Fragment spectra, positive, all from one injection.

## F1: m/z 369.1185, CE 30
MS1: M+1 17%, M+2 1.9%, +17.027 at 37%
69.034 10 C4H5O+
87.044 6 C4H7O2+
89.060 4
91.055 2
103.039 3
119.049 12 C8H7O+
127.039 6 C6H7O3+
133.086 2
147.044 11 C9H7O2+
175.039 36 C10H7O3+
176.042 2
177.055 1
207.066 100 C11H11O4+
208.069 4
225.076 1
351.108 7 C17H19O8+
369.118 11 C17H21O9+ precursor
Interpretation: The ion is C17H21O9+. Class: Cinnamic acids and derivatives. Estimated probability 1.00. RT = 419 s

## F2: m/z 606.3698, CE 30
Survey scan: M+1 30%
59.050 4 C3H7O+
70.066 5
73.029 3 C3H5O2+
86.097 3
87.044 43 C4H7O2+
89.060 49 C4H9O2+
103.039 38 C4H7O3+
113.060 4 C6H9O2+
131.071 6 C6H11O3+
133.086 34
147.066 4 C6H11O4+
177.113 11 C8H17O4+
191.092 9 C8H15O5+
235.118 3 C10H19O6+
279.144 3 C12H23O7+
543.302 10 C24H47O13+
561.312 9 C24H49O14+
606.371 100 C26H56NO14+ precursor
Interpretation: C26H56NO14+; most likely C26H52O14 as [M+NH4]+. No structure assigned. Estimated probability 0.97. RT = 420 s.
Chance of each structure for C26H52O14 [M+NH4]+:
- CCOC(=O)COCCOCCOCCOCCOCCOCCOCCOCCOCCOCCOCCO (in silico) (0.11)
- COC(=O)CCOCCOCCOCCOCCOCCOCCOCCOCCOCCOCCOCCO (0.06)
- other (0.83)

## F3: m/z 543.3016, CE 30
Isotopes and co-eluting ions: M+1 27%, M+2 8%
59.050 7 C3H7O+
70.066 3
73.029 5 C3H5O2+
86.097 5
87.044 45 C4H7O2+
89.060 100 C4H9O2+
103.039 65 C4H7O3+
107.070 4 C4H11O3+
121.086 3
131.070 12 C6H11O3+
133.086 54
147.065 14 C6H11O4+
163.097 3
175.097 6 C8H15O4+
177.112 17 C8H17O4+
191.092 6 C8H15O5+
207.122 4
235.118 4
Interpretation: The ion is C24H47O13+. Estimated probability 0.97. RT = 421 s.
Chance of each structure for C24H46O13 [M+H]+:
- CC(C)(C)OC(=O)COCCOCCOCCOCCOCCOCCOCCOCCOCC(=O)O (0.14)
- other (0.86)

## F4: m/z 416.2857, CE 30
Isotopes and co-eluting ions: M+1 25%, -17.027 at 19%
59.050 21 C3H7O+
73.029 5 C3H5O2+
87.044 16 C4H7O2+
89.060 100 C4H9O2+
103.076 7 C5H11O2+
117.055 23 C5H9O3+
131.071 3
133.086 51
177.112 22 C8H17O4+
221.138 3
239.150 3
283.175 11 C12H27O7+
323.207 3
341.217 21 C15H33O8+
381.248 3
399.223 4
399.262 36
400.266 3
Interpretation: C18H42NO9+; most likely C18H38O9 as [M+NH4]+. No structure assigned. Estimated probability 0.96. RT = 422 s.
Chance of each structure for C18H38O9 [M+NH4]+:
- CC(O)COC(C)COCCOCCOCCOCCOCCOCCO (in silico) (0.13)
- COCCOCCOCCOCCOCCOCCOCCOCCCO (0.05)
- COCCOCCOCCOCCOCCOCCOCCOCCOC (0.05)
- CC(CO)OCC(C)OCCOCCOCCOCCOCCOCCO (in silico) (0.03)
- other (0.74)

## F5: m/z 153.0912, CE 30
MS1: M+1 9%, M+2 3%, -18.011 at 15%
69.071 7 C5H9+
83.050 5 C5H7O+
91.055 6 C7H7+
93.070 74 C7H9+
97.065 13 C6H9O+
106.051 5
107.085 10 C8H11+
111.044 11 C6H7O2+
111.081 100 C7H11O+
130.982 9
149.860 4
153.091 10 C9H13O2+ precursor
Interpretation: The ion is C9H13O2+. Estimated probability 1.00. RT = 423 s

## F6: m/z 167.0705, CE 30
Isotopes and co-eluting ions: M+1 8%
78.047 3 C6H6+•
79.055 2 C6H7+
81.070 1 C6H9+
94.042 1
95.049 1 C6H7O+
105.034 1 C7H5O+
106.041 2 C7H6O+•
107.049 2 C7H7O+
109.065 4 C7H9O+
121.065 1 C8H9O+
121.084 2
123.044 10 C7H7O2+
124.052 3 C7H8O2+•
134.036 1
143.967 1
151.039 2 C8H7O3+
152.046 4 C8H8O3+•
167.070 100 C9H11O3+ precursor
Interpretation: The ion is C9H11O3+. Estimated probability 1.00. RT = 423 s

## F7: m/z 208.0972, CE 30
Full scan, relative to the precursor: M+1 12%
107.049 3
120.052 2
120.081 81 C8H10N+
121.065 3
121.084 2
131.049 2
132.044 2
148.048 2
148.113 3
149.060 6 C9H9O2+
149.116 8
162.092 7 C10H12NO+
166.086 20 C9H12NO2+
167.071 100 C9H11O3+
176.043 7
177.055 8 C10H9O3+
190.087 2
194.058 4
Interpretation: The ion is C11H14NO3+. Estimated probability 1.00. RT = 424 s

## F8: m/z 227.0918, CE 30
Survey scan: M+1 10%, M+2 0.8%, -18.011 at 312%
93.070 1
107.049 4
114.091 3
149.060 4 C9H9O2+
167.071 100 C9H11O3+
168.074 6
177.055 7 C10H9O3+
181.086 2
209.082 4 C11H13O4+
Interpretation: C11H15O5+; most likely C11H14O5 as [M+H]+. No structure assigned. Estimated probability 0.89. RT = 426 s

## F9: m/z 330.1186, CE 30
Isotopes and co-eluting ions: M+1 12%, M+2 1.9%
64.901 2
68.037 14
70.066 2
86.097 5
98.984 30
130.065 3
137.060 50 C8H9O2+
176.990 4
179.071 100 C10H11O3+
180.074 2
182.039 2
Interpretation: C14H20NO8+; most likely C14H16O8 as [M+NH4]+. No structure assigned. Estimated probability 0.92. RT = 426 s.
Chance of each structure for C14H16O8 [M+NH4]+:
- COc1cc(CCC(=O)OC(CC(=O)O)C(=O)O)ccc1O (in silico) (0.14)
- other (0.86)

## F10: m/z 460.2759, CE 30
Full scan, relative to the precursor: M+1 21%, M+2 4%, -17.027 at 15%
72.081 2
73.029 100 C3H5O2+
87.044 4
89.060 75 C4H9O2+
107.070 2
117.055 3
118.086 3
133.086 41
161.080 2
177.112 14 C8H17O4+
205.107 10 C9H17O5+
221.139 3
249.133 4
327.201 2
415.255 27 C18H39O10+
443.250 34 C19H39O11+
444.254 4
460.276 21 C19H42NO11+ precursor
Interpretation: C19H42NO11+; most likely C19H38O11 as [M+NH4]+. No structure assigned. Estimated probability 0.95. RT = 426 s.
Chance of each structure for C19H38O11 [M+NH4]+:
- O=COCCOCCOCCOCCOCCOCCOCCOCCOCCO (in silico) (0.21)
- other (0.79)

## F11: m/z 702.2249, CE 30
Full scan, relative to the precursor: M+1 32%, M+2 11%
107.048 1
167.049 2
167.071 100 C9H11O3+
168.074 4
177.055 12 C10H9O3+
209.081 69 C11H13O4+
210.085 2
325.092 2
343.103 46 C15H19O9+
344.106 3
360.130 13 C15H22NO9+
361.133 1
Interpretation: Ion formula probably C30H40NO18+. Estimated probability 0.51. RT = 427 s

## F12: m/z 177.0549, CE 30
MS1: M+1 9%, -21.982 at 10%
55.935 10
79.055 9 C6H7+
88.022 32
89.039 9 C7H5+
91.054 11 C7H7+
93.070 14 C7H9+
107.049 53 C7H7O+
117.034 37 C8H5O+
121.065 26 C8H9O+
121.101 12
128.951 15
135.044 13 C8H7O2+
145.029 88 C9H5O2+
146.962 21
149.024 100 C8H5O3+
149.060 37 C9H9O2+
163.039 13 C9H7O3+
177.055 52 C10H9O3+ precursor
Interpretation: The ion is C10H9O3+. Estimated probability 0.97. RT = 427 s

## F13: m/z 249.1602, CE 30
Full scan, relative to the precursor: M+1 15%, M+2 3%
72.045 5 C3H6NO+
72.081 37 C4H10N+
91.054 31 C7H7+
92.058 2
111.123 2
113.108 4
114.091 100 C6H12NO+
115.075 4
115.095 3
120.081 2
131.118 76 C6H15N2O+
186.860 2
189.140 2
190.123 45 C12H16NO+
191.127 2
207.150 25 C12H19N2O+
208.152 2
249.160 43 C14H21N2O2+ precursor
Interpretation: The ion is C14H21N2O2+. Estimated probability 1.00. RT = 428 s

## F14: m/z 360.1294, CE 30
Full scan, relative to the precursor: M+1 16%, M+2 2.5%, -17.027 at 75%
107.049 2
167.071 100 C9H11O3+
168.074 3
177.055 10 C10H9O3+
181.086 2
209.081 61 C11H13O4+
210.085 3
325.092 1
343.103 7 C15H19O9+
Interpretation: C15H22NO9+; most likely C15H18O9 as [M+NH4]+. No structure assigned. Estimated probability 0.99. RT = 429 s.
Chance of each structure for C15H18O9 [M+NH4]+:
- COc1cc(CCC(=O)OC(CC(=O)O)C(=O)O)cc(OC)c1O (in silico) (0.21)
- other (0.79)

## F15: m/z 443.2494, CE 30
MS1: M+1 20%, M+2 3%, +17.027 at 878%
59.050 1
73.029 100 C3H5O2+
74.033 2
87.044 5 C4H7O2+
89.060 74 C4H9O2+
90.063 2
107.070 2
117.055 4
130.086 1
133.086 46
177.112 15 C8H17O4+
205.108 6 C9H17O5+
221.139 3
283.175 2
327.202 2
371.228 2
415.254 8 C18H39O10+
443.250 3 C19H39O11+ precursor
Interpretation: Ion formula probably C19H39O11+. Estimated probability 0.77. RT = 430 s

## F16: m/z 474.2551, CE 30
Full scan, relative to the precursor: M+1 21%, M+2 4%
59.050 4
73.029 100 C3H5O2+
74.032 3
87.044 9 C4H7O2+
89.060 18 C4H9O2+
103.039 33 C4H7O3+
117.055 6 C5H9O3+
131.070 2
133.086 11
147.066 5 C6H11O4+
161.081 3
191.092 3
205.108 4 C9H17O5+
219.087 2
429.234 3
439.218 14 C19H35O11+
457.229 4
474.256 22 C19H40NO12+ precursor
Interpretation: C19H40NO12+; most likely C19H36O12 as [M+NH4]+. No structure assigned. Estimated probability 0.91. RT = 431 s.
Chance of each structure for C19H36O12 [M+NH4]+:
- O=COCCOCCOCCOCCOCCOCCOCCOCCOCC(=O)O (in silico) (0.16)
- other (0.84)

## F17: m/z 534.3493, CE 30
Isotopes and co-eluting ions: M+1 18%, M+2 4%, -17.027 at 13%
59.050 4 C3H7O+
73.029 3
86.097 6
87.044 20 C4H7O2+
89.060 100 C4H9O2+
103.039 5 C4H7O3+
107.070 3
133.086 45
175.097 4 C8H15O4+
177.112 18 C8H17O4+
221.139 3
239.151 3
298.037 3
402.893 2
459.280 15 C20H43O11+
517.322 20 C23H49O12+
518.326 3
534.349 13 C23H52NO12+ precursor
Interpretation: C23H52NO12+; most likely C23H48O12 as [M+NH4]+. No structure assigned. Estimated probability 0.97. RT = 432 s.
Chance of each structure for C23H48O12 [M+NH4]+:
- CC(O)COCCOCCOCCOCCOCCOCCOCCOCCOCCOCCO (0.30)
- COCCOCCOCCOCCOCCOCCOCCOCCOCCOCCOCCO (0.28)
- OCCCOCCOCCOCCOCCOCCOCCOCCOCCOCCOCCO (0.12)
- CC(CO)OCCOCCOCCOCCOCCOCCOCCOCCOCCOCCO (in silico) (0.03)
- other (0.27)

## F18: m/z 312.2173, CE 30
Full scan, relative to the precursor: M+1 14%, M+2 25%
60.082 14 C3H10N+
67.055 3
73.029 5 C3H5O2+
80.055 2
81.070 3
85.029 100 C4H5O2+
87.044 4 C4H7O2+
89.060 27
102.068 3
103.039 3
109.101 7 C8H13+
133.086 14
144.102 4
177.112 8
199.126 3
253.144 5 C14H21O4+
296.183 5
312.218 65 C17H30NO4+ precursor
Interpretation: CAR 10:2, C17H29NO4, [M+H]+; acylcarnitine by its class-specific fragments. The chain is known only by its carbons and double bonds. RT = 433 s

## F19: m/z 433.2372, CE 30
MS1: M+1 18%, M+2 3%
60.081 10 C3H10N+
81.070 5 C6H9+
84.081 3
85.029 77 C4H5O2+
86.096 3
95.050 3
109.101 3 C8H13+
122.027 4 C3H8NO2S+
123.117 5 C9H15+
130.086 13 C6H12NO2+
132.104 2
144.102 10 C7H14NO2+
148.098 2
151.112 6 C10H15O+
169.123 6 C10H17O2+
188.843 2
253.143 20 C14H21O4+
433.238 100 C20H37N2O6S+ precursor
Interpretation: C20H37N2O6S+; most likely C20H36N2O6S as [M+H]+. No structure assigned. Estimated probability 0.92. RT = 434 s.
Chance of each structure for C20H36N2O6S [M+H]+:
- CCCCCC=CC(CC(=O)OC(CC(=O)[O-])C[N+](C)(C)C)SCC(N)C(=O)O (in silico) (0.14)
- CCCCCC=CC(CC(=O)OC(CCC(=O)[O-])[N+](C)(C)C)SCC(N)C(=O)O (in silico) (0.03)
- other (0.83)

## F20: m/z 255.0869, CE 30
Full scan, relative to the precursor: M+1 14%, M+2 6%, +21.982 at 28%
57.071 2
69.071 2
81.070 2
98.984 4
129.987 1
149.024 41 C8H5O3+
150.028 2
193.050 100 C10H9O4+
194.053 4
215.783 1
219.104 1
Interpretation: C12H15O6+; most likely C12H14O6 as [M+H]+. No structure assigned. Estimated probability 0.99. RT = 434 s.
Chance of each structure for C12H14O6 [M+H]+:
- Bis(2-Hydroxyethyl) terephthalate, O=C(OCCO)c1ccc(C(=O)OCCO)cc1 (0.31)
- bis(2-hydroxyethyl) benzene-1,2-dicarboxylate, O=C(OCCO)c1ccccc1C(=O)OCCO (0.16)
- other (0.53)

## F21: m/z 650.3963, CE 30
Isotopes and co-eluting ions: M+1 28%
70.066 2
72.081 3
86.096 3
87.044 36 C4H7O2+
89.060 67 C4H9O2+
103.039 68 C4H7O3+
105.847 2
113.060 4 C6H9O2+
131.071 5 C6H11O3+
133.086 43
147.066 11 C6H11O4+
177.112 13 C8H17O4+
191.092 6 C8H15O5+
223.260 2
235.118 5 C10H19O6+
587.328 7 C26H51O14+
605.338 9 C26H53O15+
650.397 100 C28H60NO15+ precursor
Interpretation: C28H60NO15+; most likely C28H56O15 as [M+NH4]+. No structure assigned. Class: Carboxylic acids and derivatives. Estimated probability 0.97. RT = 435 s.
Chance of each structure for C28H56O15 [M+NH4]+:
- CCOC(=O)COCCOCCOCCOCCOCCOCCOCCOCCOCCOCCOCCOCCO (in silico) (0.06)
- COC(=O)CCOCCOCCOCCOCCOCCOCCOCCOCCOCCOCCOCCOCCO (0.04)
- other (0.90)

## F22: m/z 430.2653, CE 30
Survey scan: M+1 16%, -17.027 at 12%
59.050 3
70.066 2
87.044 100 C4H7O2+
88.048 1
89.060 21 C4H9O2+
103.039 8 C4H7O3+
131.070 3
133.086 13
147.066 1
175.060 5 C7H11O5+
177.112 4
191.090 1
219.122 2
297.155 1
326.317 1
413.242 18
414.242 2
430.270 5 C18H40NO10+ precursor
Interpretation: C18H40NO10+; most likely C18H36O10 as [M+NH4]+. No structure assigned. Estimated probability 0.99. RT = 436 s.
Chance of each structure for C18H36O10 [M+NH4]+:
- CC(=O)OCCOCCOCCOCCOCCOCCOCCOCCO (in silico) (0.19)
- OCCOCCOCCOC=COCCOCCOCCOCCOCCO (0.04)
- other (0.77)

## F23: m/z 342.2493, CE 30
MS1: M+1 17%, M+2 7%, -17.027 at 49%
57.034 5 C3H5O+
59.050 100 C3H7O+
73.029 9 C3H5O2+
87.044 15 C4H7O2+
89.060 50 C4H9O2+
103.039 14 C4H7O3+
103.076 7 C5H11O2+
117.091 33 C6H13O2+
133.086 32
151.097 18 C6H15O4+
167.070 20 C9H11O3+
175.134 11 C9H19O3+
177.113 6 C8H17O4+
191.128 7
209.082 8
209.139 12 C9H21O5+
267.181 6 C12H27O6+
325.223 53 C15H33O7+
Interpretation: C15H36NO7+; most likely C15H32O7 as [M+NH4]+. No structure assigned. Estimated probability 0.95. RT = 437 s.
Chance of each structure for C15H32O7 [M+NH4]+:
- OCCCOCCCOCCCOCCOCCOCCO (in silico) (0.13)
- CC(CO)OCC(C)OCC(C)OCCOCCOCCO (in silico) (0.03)
- other (0.84)

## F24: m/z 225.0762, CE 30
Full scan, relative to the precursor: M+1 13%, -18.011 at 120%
57.071 3
91.054 12 C7H7+ benzyl/tropylium
93.070 5 C7H9+
94.074 3
100.112 3
119.049 29 C8H7O+
147.044 28 C9H7O2+ coumaroyl acylium
157.040 4
164.047 3
166.058 3
175.039 76 C10H7O3+
176.043 3
179.071 3 C10H11O3+
192.042 13 C10H8O4+•
201.974 4
202.977 4
207.066 100 C11H11O4+
208.069 5
Interpretation: Neutral formula C11H12O5 ([M+H]+); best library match Sinapic acid, SMILES c1(OC)cc(C=CC(=O)O)cc(OC)c1O. Stereochemistry is not determined. RT = 439 s

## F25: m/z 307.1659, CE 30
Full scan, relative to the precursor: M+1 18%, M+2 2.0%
124.076 4
126.092 4
136.076 13 C8H10NO+
136.929 2
138.091 29 C8H12NO+
152.071 16 C8H10NO2+
164.071 100 C9H10NO2+
165.074 6
170.082 6 C8H12NO3+
182.082 25 C9H12NO3+
219.064 2
289.155 8 C16H21N2O3+
307.165 20 C16H23N2O4+ precursor
Interpretation: The ion is C16H23N2O4+. Estimated probability 0.99. RT = 440 s

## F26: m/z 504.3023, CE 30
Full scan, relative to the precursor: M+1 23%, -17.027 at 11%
73.029 100 C3H5O2+
86.097 2
87.044 6 C4H7O2+
89.060 72 C4H9O2+
90.063 3
117.055 4 C5H9O3+
131.071 3
133.086 39
134.090 2
161.081 2
177.112 14 C8H17O4+
205.108 9 C9H17O5+
221.139 3
249.135 2
459.282 17 C20H43O11+
487.276 30 C21H43O12+
488.279 4
504.303 21 C21H46NO12+ precursor
Interpretation: C21H46NO12+; most likely C21H42O12 as [M+NH4]+. No structure assigned. Estimated probability 0.91. RT = 441 s

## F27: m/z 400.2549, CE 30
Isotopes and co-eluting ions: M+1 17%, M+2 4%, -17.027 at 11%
56.036 5
59.050 15 C3H7O+
87.044 100 C4H7O2+
89.060 76 C4H9O2+
92.071 6
101.060 7 C5H9O2+
103.076 10 C5H11O2+
123.080 6 C8H11O+
131.071 19 C6H11O3+
133.086 39
175.097 19 C8H15O4+
177.113 12 C8H17O4+
253.964 6
365.220 8
382.909 6
383.230 6 C17H35O9+
400.254 88 C17H38NO9+ precursor
Interpretation: C17H38NO9+; most likely C17H34O9 as [M+NH4]+. No structure assigned. Estimated probability 0.97. RT = 441 s.
Chance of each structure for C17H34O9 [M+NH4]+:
- COCCOCCOCCOCCOCCOCCOCCC(=O)OC (0.30)
- other (0.70)

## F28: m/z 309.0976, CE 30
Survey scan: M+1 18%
59.050 3
69.034 7 C4H5O+
87.044 1
101.060 1
117.091 1
119.049 6 C8H7O+
127.039 4
147.044 100 C9H7O2+
148.048 4
291.086 3
309.097 3 C15H17O7+ precursor
Interpretation: The ion is C15H17O7+. Estimated probability 1.00. RT = 441 s

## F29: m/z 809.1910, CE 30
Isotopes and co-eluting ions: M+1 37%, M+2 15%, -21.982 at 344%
86.060 4
89.910 4
145.028 5 C9H5O2+
172.050 3
177.055 24 C10H9O3+
185.042 5 C6H10NaO5+
216.041 6
257.890 3
308.030 6
361.090 35 C16H18NaO8+
361.132 4
523.144 71
524.151 8
650.810 3
772.471 4
809.192 100 C37H38NaO19+ precursor
Interpretation: C37H38NaO19+; most likely C37H38O19 as [M+Na]+. No structure assigned. Estimated probability 0.96. RT = 442 s.
Chance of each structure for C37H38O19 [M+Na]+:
- COc1cc(C=CC(=O)OC2C(OC3C(Oc4c(-c5ccc(O)cc5)oc5cc(O)cc(O)c5c4=O)OC(CO)C(O)C3O)OC(CO)C(O)C2O)ccc1O (0.07)
- COc1cc(C=CC(=O)OCC2OC(OC3C(Oc4c(-c5ccc(O)cc5)oc5cc(O)cc(O)c5c4=O)OC(CO)C(O)C3O)C(O)C(O)C2O)ccc1O (0.06)
- COc1cc(C=CC(=O)OC2C(Oc3c(-c4ccc(O)cc4)oc4cc(O)cc(O)c4c3=O)OC(CO)C(O)C2OC2OC(CO)C(O)C(O)C2O)ccc1O (0.05)
- COc1cc(C=CC(=O)OC2C(OC3C(CO)OC(Oc4c(-c5ccc(O)cc5)oc5cc(O)cc(O)c5c4=O)C(O)C3O)OC(CO)C(O)C2O)ccc1O (0.04)
- other (0.78)

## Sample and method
Mass spectrometer: Thermo Scientific Q Exactive Plus
